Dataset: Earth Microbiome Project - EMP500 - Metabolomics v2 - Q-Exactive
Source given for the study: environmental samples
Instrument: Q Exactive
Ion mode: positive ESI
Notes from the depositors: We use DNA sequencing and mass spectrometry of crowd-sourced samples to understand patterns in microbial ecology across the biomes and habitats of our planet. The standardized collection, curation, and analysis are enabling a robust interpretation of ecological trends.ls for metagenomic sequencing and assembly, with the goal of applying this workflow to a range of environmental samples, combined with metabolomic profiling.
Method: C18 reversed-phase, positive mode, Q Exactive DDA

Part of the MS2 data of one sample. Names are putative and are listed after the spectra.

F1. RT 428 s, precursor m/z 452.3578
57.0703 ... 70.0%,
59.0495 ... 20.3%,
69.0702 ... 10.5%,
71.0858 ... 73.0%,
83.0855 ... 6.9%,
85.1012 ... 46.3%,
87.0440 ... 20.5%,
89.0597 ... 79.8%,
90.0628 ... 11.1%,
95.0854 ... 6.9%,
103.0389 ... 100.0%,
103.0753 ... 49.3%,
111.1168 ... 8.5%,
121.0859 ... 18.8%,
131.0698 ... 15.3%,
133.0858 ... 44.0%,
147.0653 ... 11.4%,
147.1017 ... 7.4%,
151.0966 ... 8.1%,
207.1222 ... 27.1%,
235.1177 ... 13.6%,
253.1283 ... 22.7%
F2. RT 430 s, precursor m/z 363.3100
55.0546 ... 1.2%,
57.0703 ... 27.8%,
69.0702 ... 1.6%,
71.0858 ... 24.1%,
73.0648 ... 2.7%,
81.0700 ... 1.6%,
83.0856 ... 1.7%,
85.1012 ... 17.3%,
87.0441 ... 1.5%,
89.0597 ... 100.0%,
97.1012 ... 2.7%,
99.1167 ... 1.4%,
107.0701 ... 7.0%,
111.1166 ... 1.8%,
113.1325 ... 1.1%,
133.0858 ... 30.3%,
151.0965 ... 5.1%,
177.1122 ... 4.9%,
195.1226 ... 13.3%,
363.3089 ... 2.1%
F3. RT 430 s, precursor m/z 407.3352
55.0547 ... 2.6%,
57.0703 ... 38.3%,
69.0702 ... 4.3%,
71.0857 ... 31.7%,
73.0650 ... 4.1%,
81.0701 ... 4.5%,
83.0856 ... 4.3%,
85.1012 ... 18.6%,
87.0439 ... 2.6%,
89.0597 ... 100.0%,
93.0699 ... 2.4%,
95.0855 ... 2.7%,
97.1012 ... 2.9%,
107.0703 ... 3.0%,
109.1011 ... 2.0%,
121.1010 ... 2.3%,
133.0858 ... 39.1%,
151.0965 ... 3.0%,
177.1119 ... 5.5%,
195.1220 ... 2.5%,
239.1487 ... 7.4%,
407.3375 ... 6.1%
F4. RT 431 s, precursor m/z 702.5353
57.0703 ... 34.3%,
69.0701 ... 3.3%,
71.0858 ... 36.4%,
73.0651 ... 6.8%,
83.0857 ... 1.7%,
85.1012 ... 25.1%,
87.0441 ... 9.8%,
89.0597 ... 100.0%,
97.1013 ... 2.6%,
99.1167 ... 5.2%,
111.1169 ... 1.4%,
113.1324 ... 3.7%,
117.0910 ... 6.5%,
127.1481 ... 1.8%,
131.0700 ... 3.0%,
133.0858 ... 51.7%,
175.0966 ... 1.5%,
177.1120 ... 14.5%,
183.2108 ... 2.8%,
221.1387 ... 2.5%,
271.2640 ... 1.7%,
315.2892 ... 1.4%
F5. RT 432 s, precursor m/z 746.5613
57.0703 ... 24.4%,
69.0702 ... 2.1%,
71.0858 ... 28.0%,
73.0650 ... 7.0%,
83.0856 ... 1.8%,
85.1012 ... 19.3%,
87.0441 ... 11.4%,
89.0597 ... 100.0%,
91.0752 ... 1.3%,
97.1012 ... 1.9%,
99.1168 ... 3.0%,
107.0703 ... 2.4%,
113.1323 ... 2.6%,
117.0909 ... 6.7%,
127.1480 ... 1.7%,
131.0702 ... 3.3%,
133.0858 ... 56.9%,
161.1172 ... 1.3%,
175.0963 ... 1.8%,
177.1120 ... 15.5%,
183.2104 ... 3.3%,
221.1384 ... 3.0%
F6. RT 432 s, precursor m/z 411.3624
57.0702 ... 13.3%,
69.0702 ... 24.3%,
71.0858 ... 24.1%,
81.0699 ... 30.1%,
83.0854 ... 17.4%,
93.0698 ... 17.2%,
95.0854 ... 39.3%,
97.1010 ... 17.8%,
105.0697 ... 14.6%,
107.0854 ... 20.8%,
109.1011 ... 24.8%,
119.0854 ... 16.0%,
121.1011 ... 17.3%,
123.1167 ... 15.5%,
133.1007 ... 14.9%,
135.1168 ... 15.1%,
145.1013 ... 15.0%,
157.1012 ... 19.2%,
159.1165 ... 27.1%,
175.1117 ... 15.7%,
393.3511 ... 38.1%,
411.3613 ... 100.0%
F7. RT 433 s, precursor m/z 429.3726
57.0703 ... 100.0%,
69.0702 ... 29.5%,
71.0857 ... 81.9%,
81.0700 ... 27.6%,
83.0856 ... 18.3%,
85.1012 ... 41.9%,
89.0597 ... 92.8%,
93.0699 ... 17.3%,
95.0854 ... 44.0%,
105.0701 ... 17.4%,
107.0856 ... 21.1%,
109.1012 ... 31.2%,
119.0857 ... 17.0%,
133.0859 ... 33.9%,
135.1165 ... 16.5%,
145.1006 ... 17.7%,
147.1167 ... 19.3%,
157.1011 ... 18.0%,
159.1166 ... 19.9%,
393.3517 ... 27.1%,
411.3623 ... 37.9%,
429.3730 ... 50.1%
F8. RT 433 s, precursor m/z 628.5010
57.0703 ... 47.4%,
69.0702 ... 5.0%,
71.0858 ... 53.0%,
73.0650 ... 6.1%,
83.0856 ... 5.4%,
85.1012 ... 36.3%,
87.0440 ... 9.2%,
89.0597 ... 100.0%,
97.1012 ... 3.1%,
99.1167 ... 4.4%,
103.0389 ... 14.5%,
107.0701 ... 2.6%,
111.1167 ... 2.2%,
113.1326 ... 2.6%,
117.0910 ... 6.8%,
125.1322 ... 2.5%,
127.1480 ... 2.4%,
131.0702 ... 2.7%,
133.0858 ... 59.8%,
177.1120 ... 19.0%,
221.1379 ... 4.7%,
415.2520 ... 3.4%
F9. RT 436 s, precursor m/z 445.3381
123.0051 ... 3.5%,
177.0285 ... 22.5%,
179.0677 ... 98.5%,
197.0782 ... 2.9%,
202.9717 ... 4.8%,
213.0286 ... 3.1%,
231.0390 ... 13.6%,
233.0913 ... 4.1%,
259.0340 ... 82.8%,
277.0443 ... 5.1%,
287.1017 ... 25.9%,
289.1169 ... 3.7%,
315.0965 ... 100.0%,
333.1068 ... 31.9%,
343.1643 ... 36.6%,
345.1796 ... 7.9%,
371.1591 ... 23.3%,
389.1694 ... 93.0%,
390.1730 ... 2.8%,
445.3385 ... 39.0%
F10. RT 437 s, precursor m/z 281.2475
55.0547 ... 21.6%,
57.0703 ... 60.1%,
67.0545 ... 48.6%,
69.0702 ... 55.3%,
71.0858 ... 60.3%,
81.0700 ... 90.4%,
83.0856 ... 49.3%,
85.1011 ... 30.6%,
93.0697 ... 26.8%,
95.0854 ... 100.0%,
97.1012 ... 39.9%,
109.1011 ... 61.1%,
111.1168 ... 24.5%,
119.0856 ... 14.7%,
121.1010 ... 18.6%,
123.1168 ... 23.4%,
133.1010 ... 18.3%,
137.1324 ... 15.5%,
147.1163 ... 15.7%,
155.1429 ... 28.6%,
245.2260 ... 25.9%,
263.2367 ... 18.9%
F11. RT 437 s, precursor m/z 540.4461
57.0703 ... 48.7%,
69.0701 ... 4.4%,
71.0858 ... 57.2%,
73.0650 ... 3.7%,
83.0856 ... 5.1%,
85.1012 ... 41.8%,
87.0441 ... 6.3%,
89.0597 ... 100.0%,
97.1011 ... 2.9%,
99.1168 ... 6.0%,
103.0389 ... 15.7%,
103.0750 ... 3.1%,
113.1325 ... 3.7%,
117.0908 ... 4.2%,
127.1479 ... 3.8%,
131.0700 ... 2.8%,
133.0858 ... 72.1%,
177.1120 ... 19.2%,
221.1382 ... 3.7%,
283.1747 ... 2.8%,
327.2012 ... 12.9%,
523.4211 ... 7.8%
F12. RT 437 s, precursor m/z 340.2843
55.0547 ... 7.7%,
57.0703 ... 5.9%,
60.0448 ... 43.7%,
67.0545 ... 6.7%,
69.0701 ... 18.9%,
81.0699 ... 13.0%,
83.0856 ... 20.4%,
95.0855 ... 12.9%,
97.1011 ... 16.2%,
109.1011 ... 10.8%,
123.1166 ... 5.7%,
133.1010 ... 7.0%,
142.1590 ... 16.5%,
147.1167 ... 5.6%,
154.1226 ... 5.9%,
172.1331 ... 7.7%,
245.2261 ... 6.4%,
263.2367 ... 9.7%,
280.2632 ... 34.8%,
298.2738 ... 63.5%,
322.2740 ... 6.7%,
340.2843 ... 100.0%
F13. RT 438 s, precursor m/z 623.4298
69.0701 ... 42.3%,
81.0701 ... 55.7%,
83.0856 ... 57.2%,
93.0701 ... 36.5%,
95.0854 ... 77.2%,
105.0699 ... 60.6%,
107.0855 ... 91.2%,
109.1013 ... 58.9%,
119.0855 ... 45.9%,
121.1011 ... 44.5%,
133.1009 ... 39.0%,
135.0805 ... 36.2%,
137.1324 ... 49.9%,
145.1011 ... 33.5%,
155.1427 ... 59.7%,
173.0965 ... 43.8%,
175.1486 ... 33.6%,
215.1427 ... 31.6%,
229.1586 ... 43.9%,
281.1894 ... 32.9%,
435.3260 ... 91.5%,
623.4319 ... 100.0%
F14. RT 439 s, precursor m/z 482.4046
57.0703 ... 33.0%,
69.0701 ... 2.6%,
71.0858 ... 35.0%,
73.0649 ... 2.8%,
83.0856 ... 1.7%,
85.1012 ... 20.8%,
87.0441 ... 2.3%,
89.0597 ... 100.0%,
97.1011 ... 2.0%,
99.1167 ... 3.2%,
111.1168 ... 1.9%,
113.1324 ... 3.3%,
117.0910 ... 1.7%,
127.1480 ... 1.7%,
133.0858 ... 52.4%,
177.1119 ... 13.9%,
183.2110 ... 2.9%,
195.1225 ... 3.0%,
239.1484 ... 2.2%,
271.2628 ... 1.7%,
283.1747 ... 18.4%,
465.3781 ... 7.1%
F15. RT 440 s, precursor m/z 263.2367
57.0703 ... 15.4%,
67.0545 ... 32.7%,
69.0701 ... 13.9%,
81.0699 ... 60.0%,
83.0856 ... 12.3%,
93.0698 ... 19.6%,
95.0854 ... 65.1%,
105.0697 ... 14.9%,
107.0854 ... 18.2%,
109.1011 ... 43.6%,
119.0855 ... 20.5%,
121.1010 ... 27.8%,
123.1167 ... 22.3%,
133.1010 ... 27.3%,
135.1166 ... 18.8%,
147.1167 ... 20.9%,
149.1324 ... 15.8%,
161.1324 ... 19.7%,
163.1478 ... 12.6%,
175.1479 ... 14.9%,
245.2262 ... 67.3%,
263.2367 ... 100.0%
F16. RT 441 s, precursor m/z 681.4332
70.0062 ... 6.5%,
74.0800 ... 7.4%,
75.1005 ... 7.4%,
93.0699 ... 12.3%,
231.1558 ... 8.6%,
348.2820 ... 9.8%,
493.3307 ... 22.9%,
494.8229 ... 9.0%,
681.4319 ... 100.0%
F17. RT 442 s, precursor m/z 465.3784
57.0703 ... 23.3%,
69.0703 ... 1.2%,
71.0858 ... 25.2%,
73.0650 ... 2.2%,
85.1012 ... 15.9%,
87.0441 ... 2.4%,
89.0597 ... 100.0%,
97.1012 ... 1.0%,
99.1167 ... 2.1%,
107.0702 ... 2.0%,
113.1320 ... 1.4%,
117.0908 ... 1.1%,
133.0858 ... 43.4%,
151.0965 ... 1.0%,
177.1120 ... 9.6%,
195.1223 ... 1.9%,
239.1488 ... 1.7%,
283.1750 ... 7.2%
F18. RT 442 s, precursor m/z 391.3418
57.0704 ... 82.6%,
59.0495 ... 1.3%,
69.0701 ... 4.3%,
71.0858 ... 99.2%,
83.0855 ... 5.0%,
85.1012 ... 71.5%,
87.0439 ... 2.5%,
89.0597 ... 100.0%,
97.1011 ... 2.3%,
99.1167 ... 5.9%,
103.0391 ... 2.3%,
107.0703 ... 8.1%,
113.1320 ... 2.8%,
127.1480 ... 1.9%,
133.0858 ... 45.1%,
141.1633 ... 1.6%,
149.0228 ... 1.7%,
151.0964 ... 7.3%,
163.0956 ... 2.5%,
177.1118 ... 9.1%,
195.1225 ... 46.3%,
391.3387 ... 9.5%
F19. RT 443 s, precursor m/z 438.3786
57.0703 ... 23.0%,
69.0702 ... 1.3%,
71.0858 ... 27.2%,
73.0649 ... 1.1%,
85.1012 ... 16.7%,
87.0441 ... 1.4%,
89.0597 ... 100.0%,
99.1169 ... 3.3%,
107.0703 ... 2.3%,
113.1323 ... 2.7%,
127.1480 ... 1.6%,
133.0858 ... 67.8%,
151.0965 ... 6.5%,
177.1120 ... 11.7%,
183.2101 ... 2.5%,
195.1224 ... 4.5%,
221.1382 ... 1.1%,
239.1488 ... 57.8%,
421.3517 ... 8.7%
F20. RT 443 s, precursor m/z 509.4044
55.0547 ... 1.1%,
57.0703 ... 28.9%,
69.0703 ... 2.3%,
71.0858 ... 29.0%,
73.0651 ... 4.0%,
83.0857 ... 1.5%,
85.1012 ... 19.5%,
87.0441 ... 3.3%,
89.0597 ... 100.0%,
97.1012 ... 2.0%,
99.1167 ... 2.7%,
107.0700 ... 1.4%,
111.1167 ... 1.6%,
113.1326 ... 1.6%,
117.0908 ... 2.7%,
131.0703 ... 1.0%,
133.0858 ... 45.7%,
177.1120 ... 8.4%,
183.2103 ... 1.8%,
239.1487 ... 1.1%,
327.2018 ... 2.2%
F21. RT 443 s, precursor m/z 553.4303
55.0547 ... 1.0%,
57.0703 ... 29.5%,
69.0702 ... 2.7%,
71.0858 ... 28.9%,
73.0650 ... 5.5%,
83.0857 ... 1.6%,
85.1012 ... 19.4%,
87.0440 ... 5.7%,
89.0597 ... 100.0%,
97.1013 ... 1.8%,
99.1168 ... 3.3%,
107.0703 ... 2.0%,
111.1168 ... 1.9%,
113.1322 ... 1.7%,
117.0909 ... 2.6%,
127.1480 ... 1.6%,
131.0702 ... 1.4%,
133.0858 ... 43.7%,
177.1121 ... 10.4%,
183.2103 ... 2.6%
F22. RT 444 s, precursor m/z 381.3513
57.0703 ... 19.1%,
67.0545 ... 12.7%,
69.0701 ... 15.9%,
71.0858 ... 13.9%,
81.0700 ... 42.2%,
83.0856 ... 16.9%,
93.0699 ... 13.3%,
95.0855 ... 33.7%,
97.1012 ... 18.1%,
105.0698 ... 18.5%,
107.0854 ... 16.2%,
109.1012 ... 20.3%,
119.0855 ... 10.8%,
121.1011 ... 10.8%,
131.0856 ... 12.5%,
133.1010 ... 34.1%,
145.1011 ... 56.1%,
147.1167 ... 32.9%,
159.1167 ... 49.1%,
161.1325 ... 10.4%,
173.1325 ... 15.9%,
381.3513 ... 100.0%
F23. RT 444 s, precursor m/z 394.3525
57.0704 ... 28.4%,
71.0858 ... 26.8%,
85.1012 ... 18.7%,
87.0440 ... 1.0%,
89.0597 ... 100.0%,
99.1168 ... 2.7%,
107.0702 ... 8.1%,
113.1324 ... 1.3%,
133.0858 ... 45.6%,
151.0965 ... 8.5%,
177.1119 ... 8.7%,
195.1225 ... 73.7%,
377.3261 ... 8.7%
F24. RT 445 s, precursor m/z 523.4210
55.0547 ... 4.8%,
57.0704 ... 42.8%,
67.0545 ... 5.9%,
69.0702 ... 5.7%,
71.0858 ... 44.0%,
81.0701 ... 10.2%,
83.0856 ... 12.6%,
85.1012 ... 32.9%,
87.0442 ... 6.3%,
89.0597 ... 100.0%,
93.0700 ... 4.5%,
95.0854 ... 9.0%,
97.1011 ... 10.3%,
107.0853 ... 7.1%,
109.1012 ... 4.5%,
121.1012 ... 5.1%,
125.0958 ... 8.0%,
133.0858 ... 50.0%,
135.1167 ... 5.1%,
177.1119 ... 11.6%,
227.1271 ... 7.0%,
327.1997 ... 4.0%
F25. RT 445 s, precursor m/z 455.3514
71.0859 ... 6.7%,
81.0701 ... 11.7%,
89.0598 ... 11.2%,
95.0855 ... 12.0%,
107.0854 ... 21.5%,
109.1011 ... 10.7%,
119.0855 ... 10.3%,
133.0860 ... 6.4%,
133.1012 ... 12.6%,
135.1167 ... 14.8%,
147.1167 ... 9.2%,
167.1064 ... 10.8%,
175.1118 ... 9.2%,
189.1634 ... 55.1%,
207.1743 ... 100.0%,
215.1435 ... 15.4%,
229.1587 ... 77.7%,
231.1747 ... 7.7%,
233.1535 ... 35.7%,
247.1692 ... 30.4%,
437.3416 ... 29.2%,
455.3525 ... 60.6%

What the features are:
F1 (452.3578): Peaks explained: 103.0389 C4H7O3+, 89.0597 C4H9O2+, 71.0858 C5H11+, 57.0703 C4H9+. Ion C23H50NO7+, likely [M+NH4]+ of C23H46O7; structure open. Class: Carboxylic acids and derivatives.
Possible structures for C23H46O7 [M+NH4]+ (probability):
- CCCCCCCCCCCCCOCCOCCOCCOCCOCC(=O)O 0.30
- CCCCCCCCCCCCCOC(=O)COCCOCCOCCOCCO 0.18
- other 0.52
F2 (363.3100): C20H42O5, seen as [M+H]+. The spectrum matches 3,6,9,12-Tetraoxatetracosan-1-ol, CCCCCCCCCCCCOCCOCCOCCOCCO (MSI level 2). Branching and double-bond position are not determined by this spectrum.
F3 (407.3352): Level 2: Laureth-5 | C22H46O6 | [M+H]+ | C(CC)CCCCCCCCCOCCOCCOCCOCCOCCO Chain, branch and double-bond positions are not determined. Belongs to Organooxygen compounds.
F4 (702.5353): Ion C35H76NO12+, likely [M+NH4]+ of C35H72O12; structure open. Class: Organooxygen compounds.
Possible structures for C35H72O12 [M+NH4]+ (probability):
- CCCCCCCCCCCCCOCCOCCOCCOCCOCCOCCOCCOCCOCCOCCOCCO 0.30
- CC(C)CCCCCCCCCCOCCOCCOCCOCCOCCOCCOCCOCCOCCOCCOCCO 0.08
- other 0.62
F5 (746.5613): Ion C37H80NO13+, likely [M+NH4]+ of C37H76O13; structure open. Class: Organooxygen compounds.
Possible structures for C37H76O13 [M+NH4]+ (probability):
- CCCCCCCCCCCCCOCCOCCOCCOCCOCCOCCOCCOCCOCCOCCOCCOCCO 0.30
- CC(C)CCCCCCCCCCOCCOCCOCCOCCOCCOCCOCCOCCOCCOCCOCCOCCO 0.06
- other 0.64
F6 (411.3624): The ion is C29H47O+. Class: Steroids and steroid derivatives.
F7 (429.3726): Ion C29H49O2+, likely [M+H]+ of C29H48O2; structure open.
Possible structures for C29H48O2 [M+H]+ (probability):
- Stigmastane-3,6-dione, CCC(CCC(C)C1CCC2C3CC(=O)C4CC(=O)CCC4(C)C3CCC12C)C(C)C 0.06
- CCC(CCC(C)C1CCC2C3C(=O)C=C4CC(O)CCC4(C)C3CCC12C)C(C)C 0.05
- CCC(CCC(C)C1CCC2C3C(C=O)=C4CC(O)CCC4(C)C3CCC12C)C(C)C 0.03
- other 0.86
F8 (628.5010): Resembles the [M+NH4]+ spectrum of Polidocanol (CCCCCCCCCCCCOCCOCCOCCOCCOCCOCCOCCOCCOCCO, m/z 600.4681); the precursor differs by +C2H4. Formula C32H66O10, [M+NH4]+. Suggests C2H4 more (chain two carbons longer, or two methyls). The formula is firmer than the structure.
F9 (445.3381): Not annotated.
F10 (281.2475): The ion is C18H33O2+.
F11 (540.4461): Ion C28H62NO8+, likely [M+NH4]+ of C28H58O8; structure open. Class: Organooxygen compounds.
Possible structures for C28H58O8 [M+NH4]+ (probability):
- CCCCCCCCCCCCCCOCCOCCOCCOCCOCCOCCOCCO 0.48
- other 0.52
F12 (340.2843): Ion C20H38NO3+, likely [M+H]+ of C20H37NO3; structure open. Class: Fatty Acyls.
F13 (623.4298): The ion is C39H59O6+.
F14 (482.4046): Ion C25H56NO7+, likely [M+NH4]+ of C25H52O7; structure open. Class: Organooxygen compounds.
Possible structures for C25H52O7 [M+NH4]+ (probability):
- CCCCCCCCCCCCCOCCOCCOCCOCCOCCOCCO 0.30
- CC(C)CCCCCCCCCCOCCOCCOCCOCCOCCOCCO 0.11
- other 0.59
F15 (263.2367): The ion is C18H31O+. Class: Fatty Acyls.
F16 (681.4332): Unknown.
F17 (465.3784): Ion C25H53O7+, likely [M+H]+ of C25H52O7; structure open. Class: Organooxygen compounds.
Possible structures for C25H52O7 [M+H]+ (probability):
- CCCCCCCCCCCCCOCCOCCOCCOCCOCCOCCO 0.30
- CC(C)CCCCCCCCCCOCCOCCOCCOCCOCCOCCO 0.12
- other 0.58
F18 (391.3418): The ion is C22H47O5+. Class: Organooxygen compounds.
F19 (438.3786): Fragment formulas: 421.3517 C23H49O6+, 239.1488 C10H23O6+, 151.0965 C6H15O4+, 85.1012 C6H13+, 71.0858 C5H11+, 57.0703 C4H9+. Ion C23H52NO6+, likely [M+NH4]+ of C23H48O6; structure open. Class: Organooxygen compounds.
Possible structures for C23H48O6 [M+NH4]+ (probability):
- 2-[2-[2-[2-(2-tridecoxyethoxy)ethoxy]ethoxy]ethoxy]ethanol, CCCCCCCCCCCCCOCCOCCOCCOCCOCCO 0.30
- CCCCCCCCCCCC(C)OCCOCCOCCOCCOCCO (in silico) 0.07
- other 0.63
F20 (509.4044): The ion is C27H57O8+. Class: Organooxygen compounds.
F21 (553.4303): Assigned ions: 133.0858 C6H13O3+, 89.0597 C4H9O2+. The ion is C29H61O9+. Class: Organooxygen compounds.
F22 (381.3513): The ion is C28H45+. Class: Steroids and steroid derivatives.
F23 (394.3525): Ion C21H48NO5+, likely [M+NH4]+ of C21H44O5; structure open. Class: Organooxygen compounds.
Possible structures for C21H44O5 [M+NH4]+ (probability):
- 2-[2-[2-(2-tridecoxyethoxy)ethoxy]ethoxy]ethanol, CCCCCCCCCCCCCOCCOCCOCCOCCO 0.30
- 2-[2-[2-[2-(11-methyldodecoxy)ethoxy]ethoxy]ethoxy]ethanol, CC(C)CCCCCCCCCCOCCOCCOCCOCCO 0.05
- other 0.65
F24 (523.4210): Ion C28H59O8+, likely [M+H]+ of C28H58O8; structure open. Class: Organooxygen compounds.
Possible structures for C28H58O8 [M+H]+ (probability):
- CCCCCCCCCCCCCCOCCOCCOCCOCCOCCOCCOCCO 0.48
- CCCCCCCCCCCC(C)COCCOCCOCCOCCOCCOCCOCCO (in silico) 0.03
- other 0.49
F25 (455.3514): The ion is C30H47O3+. Class: Prenol lipids.
